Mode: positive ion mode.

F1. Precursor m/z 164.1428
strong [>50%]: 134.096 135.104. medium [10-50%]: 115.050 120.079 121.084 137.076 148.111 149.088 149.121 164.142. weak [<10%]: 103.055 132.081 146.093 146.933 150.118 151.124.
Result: Ion C11H18N+, likely [M+H]+ of C11H17N; structure open. Confidence 0.96. Retention time: 11.5 min.
Annotated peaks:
  120.079 C8H10N+ loss of C3H8
  134.096 C9H12N+ loss of C2H6
  148.111 C10H14N+ loss of CH4
  164.142 C11H18N+ precursor

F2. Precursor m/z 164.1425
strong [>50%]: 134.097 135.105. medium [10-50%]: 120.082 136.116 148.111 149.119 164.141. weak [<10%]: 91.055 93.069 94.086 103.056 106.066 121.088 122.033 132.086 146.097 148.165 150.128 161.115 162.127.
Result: Ion C11H18N+, likely [M+H]+ of C11H17N; structure open. Confidence 0.96. Retention time: 12.0 min.
Annotated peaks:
  91.055 C7H7+ loss of C4H11N
  93.069 C7H9+ loss of C4H9N
  106.066 C7H8N+ loss of C4H10
  120.082 C8H10N+ loss of C3H8
  134.097 C9H12N+ loss of C2H6
  148.111 C10H14N+ loss of CH4
  150.128 C10H16N+ loss of CH2
  164.141 C11H18N+ precursor

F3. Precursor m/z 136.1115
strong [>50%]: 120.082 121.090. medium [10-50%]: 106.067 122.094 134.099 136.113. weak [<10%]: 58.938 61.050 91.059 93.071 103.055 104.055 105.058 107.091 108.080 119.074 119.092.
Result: The ion is C9H14N+. Confidence 1.00. Retention time: 12.4 min.
Annotated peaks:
  93.071 C7H9+ loss of C2H5N
  108.080 C7H10N+ loss of C2H4
  120.082 C8H10N+ loss of CH4
  136.113 C9H14N+ precursor

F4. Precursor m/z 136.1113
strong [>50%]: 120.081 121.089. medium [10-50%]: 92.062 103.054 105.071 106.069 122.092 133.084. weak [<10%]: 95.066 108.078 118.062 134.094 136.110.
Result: The ion is C9H14N+. Confidence 0.92. Retention time: 9.1 min.
Annotated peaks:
  105.071 C8H9+ loss of CH5N
  120.081 C8H10N+ loss of CH4
  136.110 C9H14N+ precursor

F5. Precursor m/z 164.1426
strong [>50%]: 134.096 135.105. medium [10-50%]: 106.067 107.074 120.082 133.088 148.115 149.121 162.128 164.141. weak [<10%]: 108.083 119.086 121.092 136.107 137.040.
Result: Ion C11H18N+, likely [M+H]+ of C11H17N; structure open. Class: Pyridines and derivatives. Confidence 0.98. Retention time: 10.4 min.
Annotated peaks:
  119.086 C9H11+ loss of C2H7N
  120.082 C8H10N+ loss of C3H8
  134.096 C9H12N+ loss of C2H6
  164.141 C11H18N+ precursor

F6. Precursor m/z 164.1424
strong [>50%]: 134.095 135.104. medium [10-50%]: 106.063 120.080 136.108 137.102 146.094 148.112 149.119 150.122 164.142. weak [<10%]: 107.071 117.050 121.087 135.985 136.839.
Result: Ion C11H18N+, likely [M+H]+ of C11H17N; structure open. Confidence 0.95. Retention time: 9.9 min.
Annotated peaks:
  120.080 C8H10N+ loss of C3H8
  134.095 C9H12N+ loss of C2H6
  148.112 C10H14N+ loss of CH4
  164.142 C11H18N+ precursor

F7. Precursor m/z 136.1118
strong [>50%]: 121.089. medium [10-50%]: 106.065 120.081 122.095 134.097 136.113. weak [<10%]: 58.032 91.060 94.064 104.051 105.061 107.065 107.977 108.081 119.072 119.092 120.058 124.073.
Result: The ion is C9H14N+. Class: Pyridines and derivatives. Confidence 1.00. Retention time: 9.6 min.
Annotated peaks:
  94.064 C6H8N+ loss of C3H6
  106.065 C7H8N+ loss of C2H6
  108.081 C7H10N+ loss of C2H4
  120.081 C8H10N+ loss of CH4
  136.113 C9H14N+ precursor

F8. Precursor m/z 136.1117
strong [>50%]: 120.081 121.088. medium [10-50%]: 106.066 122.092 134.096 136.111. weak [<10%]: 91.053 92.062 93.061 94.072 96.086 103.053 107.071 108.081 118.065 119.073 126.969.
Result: The ion is C9H14N+. Confidence 1.00. Retention time: 9.7 min.
Annotated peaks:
  91.053 C7H7+ loss of C2H7N
  106.066 C7H8N+ loss of C2H6
  108.081 C7H10N+ loss of C2H4
  120.081 C8H10N+ loss of CH4
  136.111 C9H14N+ precursor

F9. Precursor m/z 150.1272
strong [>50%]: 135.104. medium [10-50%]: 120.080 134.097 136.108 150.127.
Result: The ion is C10H16N+. Class: Pyridines and derivatives. Confidence 1.00. Retention time: 7.3 min.
Annotated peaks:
  120.080 C8H10N+ loss of C2H6
  134.097 C9H12N+ loss of CH4
  150.127 C10H16N+ precursor

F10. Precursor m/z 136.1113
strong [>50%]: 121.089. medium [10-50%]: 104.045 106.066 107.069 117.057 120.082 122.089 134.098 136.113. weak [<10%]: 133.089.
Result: The ion is C9H14N+. Confidence 0.92. Retention time: 8.5 min.
Annotated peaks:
  106.066 C7H8N+ loss of C2H6
  120.082 C8H10N+ loss of CH4
  136.113 C9H14N+ precursor

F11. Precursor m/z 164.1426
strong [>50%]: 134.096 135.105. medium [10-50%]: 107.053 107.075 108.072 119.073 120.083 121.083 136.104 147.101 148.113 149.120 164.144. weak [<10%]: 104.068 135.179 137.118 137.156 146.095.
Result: Ion C11H18N+, likely [M+H]+ of C11H17N; structure open. Class: Pyridines and derivatives. Confidence 0.96. Retention time: 12.1 min.
Annotated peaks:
  134.096 C9H12N+ loss of C2H6
  148.113 C10H14N+ loss of CH4
  164.144 C11H18N+ precursor

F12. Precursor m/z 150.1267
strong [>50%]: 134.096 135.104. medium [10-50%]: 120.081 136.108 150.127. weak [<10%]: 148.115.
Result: The ion is C10H16N+. Class: Pyridines and derivatives. Confidence 1.00. Retention time: 13.8 min.
Annotated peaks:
  120.081 C8H10N+ loss of C2H6
  134.096 C9H12N+ loss of CH4
  150.127 C10H16N+ precursor

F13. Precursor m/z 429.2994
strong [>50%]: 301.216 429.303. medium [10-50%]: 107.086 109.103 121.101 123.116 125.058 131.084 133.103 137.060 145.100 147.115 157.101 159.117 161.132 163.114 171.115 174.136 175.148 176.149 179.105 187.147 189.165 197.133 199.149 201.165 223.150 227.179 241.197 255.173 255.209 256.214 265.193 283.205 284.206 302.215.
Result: The ion is C27H41O4+. Confidence 0.99. Retention time: 6.9 min.
Annotated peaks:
  107.086 C8H11+
  121.101 C9H13+
  123.116 C9H15+
  125.058 C7H9O2+
  131.084 C10H11+
  137.060 C8H9O2+
  145.100 C11H13+
  147.115 C11H15+
  157.101 C12H13+
  159.117 C12H15+
  161.132 C12H17+
  171.115 C13H15+
  175.148 C13H19+
  179.105 C11H15O2+
  187.147 C14H19+
  189.165 C14H21+
  197.133 C15H17+
  199.149 C15H19+
  201.165 C15H21+
  223.150 C17H19+
  227.179 C17H23+
  241.197 C18H25+
  255.173 C18H23O+
  255.209 C19H27+
  265.193 C20H25+
  283.205 C20H27O+
  301.216 C20H29O2+
  429.303 C27H41O4+ precursor

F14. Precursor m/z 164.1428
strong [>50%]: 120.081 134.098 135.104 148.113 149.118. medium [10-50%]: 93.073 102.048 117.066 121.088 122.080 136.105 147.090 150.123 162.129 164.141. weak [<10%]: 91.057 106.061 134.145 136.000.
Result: Ion C11H18N+, likely [M+H]+ of C11H17N; structure open. Class: Pyridines and derivatives. Confidence 0.97. Retention time: 10.9 min.
Annotated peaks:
  120.081 C8H10N+ loss of C3H8
  134.098 C9H12N+ loss of C2H6
  148.113 C10H14N+ loss of CH4
  164.141 C11H18N+ precursor

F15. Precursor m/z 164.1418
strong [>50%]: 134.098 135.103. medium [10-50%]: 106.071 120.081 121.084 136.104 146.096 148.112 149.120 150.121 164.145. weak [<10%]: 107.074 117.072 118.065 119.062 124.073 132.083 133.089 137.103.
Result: Ion C11H18N+, likely [M+H]+ of C11H17N; structure open. Confidence 0.96. Retention time: 12.6 min.
Annotated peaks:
  120.081 C8H10N+ loss of C3H8
  134.098 C9H12N+ loss of C2H6
  148.112 C10H14N+ loss of CH4

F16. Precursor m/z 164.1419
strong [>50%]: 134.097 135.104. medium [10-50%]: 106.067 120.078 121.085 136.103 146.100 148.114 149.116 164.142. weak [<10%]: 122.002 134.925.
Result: Ion C11H18N+, likely [M+H]+ of C11H17N; structure open. Confidence 0.91. Retention time: 9.3 min.
Annotated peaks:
  106.067 C7H8N+ loss of C4H10
  134.097 C9H12N+ loss of C2H6
  164.142 C11H18N+ precursor

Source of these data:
Study organism: Scleractinia
Mass spectrometer: maXis
Preparation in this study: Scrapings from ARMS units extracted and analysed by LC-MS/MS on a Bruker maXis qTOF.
Material: ARMS unit scrapings
Setting: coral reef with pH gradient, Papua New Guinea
Method: maXis qTOF LC-MS
Data set: Papua New Guinea pH gradient ARMS
